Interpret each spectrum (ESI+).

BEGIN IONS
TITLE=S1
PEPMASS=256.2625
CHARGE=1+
43.053 25 C3H7+
55.054 12 C4H7+
57.070 45 C4H9+
67.054 38 C5H7+
71.086 21 C5H11+
109.102 15 C8H13+
130.159 28 C8H20N+
144.139 53 C8H18NO+
238.253 18 C16H32N+ (H2O lost)
256.263 100 C16H34NO+ precursor
END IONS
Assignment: Ion C16H34NO+, likely [M+H]+ of C16H33NO; structure open. Estimated probability 0.98. Eluted at 4.8 min.

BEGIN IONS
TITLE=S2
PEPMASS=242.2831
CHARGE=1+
41.038 5 C3H5+
43.053 61 C3H7+
57.070 100 C4H9+
71.085 61 C5H11+
85.100 23 C6H13+
88.075 5
130.123 6
242.284 7 C16H36N+ precursor
END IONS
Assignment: The ion is C16H36N+. Class: Organonitrogen compounds. Estimated probability 1.00. Eluted at 5.6 min.

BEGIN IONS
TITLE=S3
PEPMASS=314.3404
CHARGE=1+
43.053 28 C3H7+
57.070 100 C4H9+
71.084 55
97.101 16 C7H13+
187.903 16
268.300 15 C18H38N+ (C2H6O lost)
273.296 22
296.293 17
296.329 14 C20H42N+ (H2O lost)
314.341 34 C20H44NO+ precursor
END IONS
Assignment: The ion is C20H44NO+. Estimated probability 0.95. Eluted at 5.9 min.

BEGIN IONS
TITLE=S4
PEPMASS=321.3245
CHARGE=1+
41.037 3
43.053 25 C3H7+
56.049 3
57.069 18 C4H9+
71.084 4 C5H11+
97.076 100 C5H9N2+
209.201 52 C13H25N2+
321.327 15 C21H41N2+ precursor
END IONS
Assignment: Ion C21H41N2+, likely [M]+ of C21H41N2; structure open. Class: Azoles. Estimated probability 0.92. Eluted at 6.1 min.
Structure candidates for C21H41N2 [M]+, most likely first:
2-ethyl-1,3-dioctylimidazol-1-ium, CCCCCCCCn1cc[n+](CCCCCCCC)c1CC: 17%
something else: 83%

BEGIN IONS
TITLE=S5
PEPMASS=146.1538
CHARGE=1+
41.039 4 C3H5+
43.054 41 C3H7+
57.070 100 C4H9+ (C4H11NO lost)
71.086 64 C5H11+ (C3H9NO lost)
106.005 2
146.154 33 C8H20NO+ precursor
END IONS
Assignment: The ion is C8H20NO+. Estimated probability 1.00. Eluted at 3.3 min.

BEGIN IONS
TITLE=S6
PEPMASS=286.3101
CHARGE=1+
41.039 6 C3H5+
43.054 38 C3H7+
44.057 3
57.070 100 C4H9+
69.070 9 C5H9+
71.086 49 C5H11+
85.100 33 C6H13+
113.130 4
140.916 3
286.311 15 C18H40NO+ precursor
END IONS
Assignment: The ion is C18H40NO+. Estimated probability 0.99. Eluted at 3.4 min.

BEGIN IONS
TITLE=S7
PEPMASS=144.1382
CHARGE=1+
41.039 10 C3H5+
46.028 100 CH4NO+ (C7H14 lost)
55.054 22 C4H7+ (C4H11NO lost)
69.070 67 C5H9+ (C3H9NO lost)
70.065 28 C4H8N+ (C4H10O lost)
84.960 35
103.025 5
104.009 9
112.111 7 C7H14N+ (CH4O lost)
144.139 47 C8H18NO+ precursor
END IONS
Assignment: Ion C8H18NO+, likely [M+H]+ of C8H17NO; structure open. Estimated probability 0.94. Eluted at 4.6 min.

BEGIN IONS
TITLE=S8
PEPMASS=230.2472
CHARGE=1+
41.038 9 C3H5+
43.053 100 C3H7+
57.070 79 C4H9+
69.069 9 C5H9+
71.086 20 C5H11+
83.087 5
85.100 44 C6H13+
182.082 3
192.977 29
END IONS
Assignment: The ion is C14H32NO+. Estimated probability 1.00. Eluted at 5.1 min.

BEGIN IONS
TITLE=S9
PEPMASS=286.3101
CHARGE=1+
41.038 5 C3H5+
43.053 35 C3H7+
55.054 3
57.070 100 C4H9+
69.070 4
71.086 46 C5H11+
85.101 21 C6H13+
286.310 15 C18H40NO+ precursor
END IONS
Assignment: The ion is C18H40NO+. Estimated probability 1.00. Eluted at 4.6 min.

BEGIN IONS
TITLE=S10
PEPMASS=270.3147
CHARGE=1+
41.039 2
43.053 40 C3H7+
57.070 100 C4H9+
71.085 39 C5H11+
85.101 23 C6H13+
270.316 18 C18H40N+ precursor
END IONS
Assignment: The ion is C18H40N+. Estimated probability 1.00. Eluted at 6.2 min.

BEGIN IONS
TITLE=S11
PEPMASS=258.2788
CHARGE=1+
41.038 5 C3H5+
43.054 57 C3H7+
57.070 100 C4H9+
71.085 45 C5H11+
85.101 22 C6H13+
258.280 7 C16H36NO+ precursor
END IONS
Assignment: The ion is C16H36NO+. Estimated probability 0.99. Eluted at 5.6 min.

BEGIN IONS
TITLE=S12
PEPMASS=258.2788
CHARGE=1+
41.039 5 C3H5+
43.054 48 C3H7+
55.054 5 C4H7+
57.070 100 C4H9+
71.086 42 C5H11+
85.100 15 C6H13+
258.280 5 C16H36NO+ precursor
END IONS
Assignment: The ion is C16H36NO+. Estimated probability 0.99. Eluted at 4.7 min.

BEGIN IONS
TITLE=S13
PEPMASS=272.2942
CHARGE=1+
41.039 8 C3H5+
43.054 53 C3H7+
57.070 100 C4H9+
71.085 57 C5H11+
85.100 31 C6H13+
130.961 4
187.912 4
226.215 4
251.998 5
272.296 14 C17H38NO+ precursor
END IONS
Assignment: The ion is C17H38NO+. Estimated probability 1.00. Eluted at 5.0 min.

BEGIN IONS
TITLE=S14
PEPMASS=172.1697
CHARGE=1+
41.038 15 C3H5+
43.017 19 C2H3O+
43.054 58 C3H7+
57.070 50 C4H9+
60.045 100 C2H6NO+
71.086 14 C5H11+
172.169 13 C10H22NO+ precursor
END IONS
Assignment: Ion C10H22NO+, likely [M+H]+ of C10H21NO; structure open. Estimated probability 0.99. Eluted at 4.3 min.
Structure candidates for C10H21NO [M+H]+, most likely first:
N-octylacetamide, CCCCCCCCNC(C)=O: 33%
N-(6-methylheptyl)acetamide, CC(=O)NCCCCCC(C)C: 4%
something else: 63%

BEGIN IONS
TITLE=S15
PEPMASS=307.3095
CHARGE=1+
41.038 7 C3H5+
43.053 16 C3H7+
57.070 14 C4H9+
71.085 4
83.060 100 C4H7N2+
109.076 2
124.097 2
195.185 18 C12H23N2+
307.311 2 C20H39N2+ precursor
END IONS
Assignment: The ion is C20H39N2+. Estimated probability 1.00. Eluted at 5.9 min.

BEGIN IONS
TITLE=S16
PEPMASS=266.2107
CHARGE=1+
43.054 6 C3H7+
57.070 6 C4H9+
71.085 4
111.080 4 C7H11O+
126.091 33 C7H12NO+
154.086 12 C8H12NO2+
224.201 8 C14H26NO+ (C2H2O lost)
234.186 5 C15H24NO+ (CH4O lost)
238.217 100 C15H28NO+ (CO lost)
266.212 18 C16H28NO2+ precursor
END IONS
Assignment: The ion is C16H28NO2+. Estimated probability 0.99. Eluted at 5.2 min.

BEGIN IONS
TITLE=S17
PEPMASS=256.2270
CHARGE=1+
55.054 2 C4H7+
70.065 1 C4H8N+
98.060 6 C5H8NO+
112.075 12 C6H10NO+
168.175 2 C11H22N+ (C4H8O2 lost)
182.191 10 C12H24N+ (C3H6O2 lost)
210.185 15 C13H24NO+ (C2H6O lost)
211.186 1
228.196 1 C13H26NO2+ (C2H4 lost)
256.228 100 C15H30NO2+ precursor
END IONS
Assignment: Ion C15H30NO2+, likely [M+H]+ of C15H29NO2; structure open. Estimated probability 0.99. Eluted at 4.1 min.
Structure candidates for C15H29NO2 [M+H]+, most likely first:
CCCCCCCCNC(=CC(=O)OCC)CC (in silico): 7%
CCCCCCCCNC(C)=C(C)C(=O)OCC (in silico): 3%
something else: 90%

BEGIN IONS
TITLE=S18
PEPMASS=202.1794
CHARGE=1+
43.053 3 C3H7+
44.048 22 C2H6N+
57.070 8 C4H9+
71.085 2
90.055 7 C3H8NO2+
126.127 14 C8H16N+ (C3H8O2 lost)
142.159 52 C9H20N+ (C2H4O2 lost)
143.161 2
144.139 12 C8H18NO+ (C3H6O lost)
202.180 100 C11H24NO2+ precursor
END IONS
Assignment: Ion C11H24NO2+, likely [M+H]+ of C11H23NO2; structure open. Class: Carboxylic acids and derivatives. Estimated probability 0.92. Eluted at 3.5 min.
Structure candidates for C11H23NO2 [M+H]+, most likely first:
CCCCCC(CC)NC(C)C(=O)O: 16%
3-(octylamino)propanoic acid, CCCCCCCCNCCC(=O)O: 10%
something else: 74%

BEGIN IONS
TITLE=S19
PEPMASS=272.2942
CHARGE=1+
43.017 9 C2H3O+
43.053 11 C3H7+
57.070 16 C4H9+
71.086 32 C5H11+
85.100 14 C6H13+
208.203 4
212.201 3
231.917 9
254.214 6
272.294 100 C17H38NO+ precursor
END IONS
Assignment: The ion is C17H38NO+. Estimated probability 1.00. Eluted at 4.5 min.

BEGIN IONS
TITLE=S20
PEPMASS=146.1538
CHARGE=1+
43.054 56 C3H7+
55.054 14 C4H7+ (C4H13NO lost)
56.965 34
57.070 100 C4H9+ (C4H11NO lost)
71.085 36 C5H11+ (C3H9NO lost)
84.960 28
87.955 14
105.011 22
106.004 17
146.155 20 C8H20NO+ precursor
END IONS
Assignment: Ion C8H20NO+, likely [M+H]+ of C8H19NO; structure open. Estimated probability 0.96. Eluted at 3.9 min.
Structure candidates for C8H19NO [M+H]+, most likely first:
N-(2-ethylhexyl)hydroxylamine, CCCCC(CC)CNO: 13%
N-octylhydroxylamine, CCCCCCCCNO: 8%
something else: 79%

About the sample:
Source: Phaeobacter piscinae
Mass spectrometer: 6540 Q-TOF LC/MS
Time: 17 h
Strain: S26
Genome: PRJNA266107
Dataset: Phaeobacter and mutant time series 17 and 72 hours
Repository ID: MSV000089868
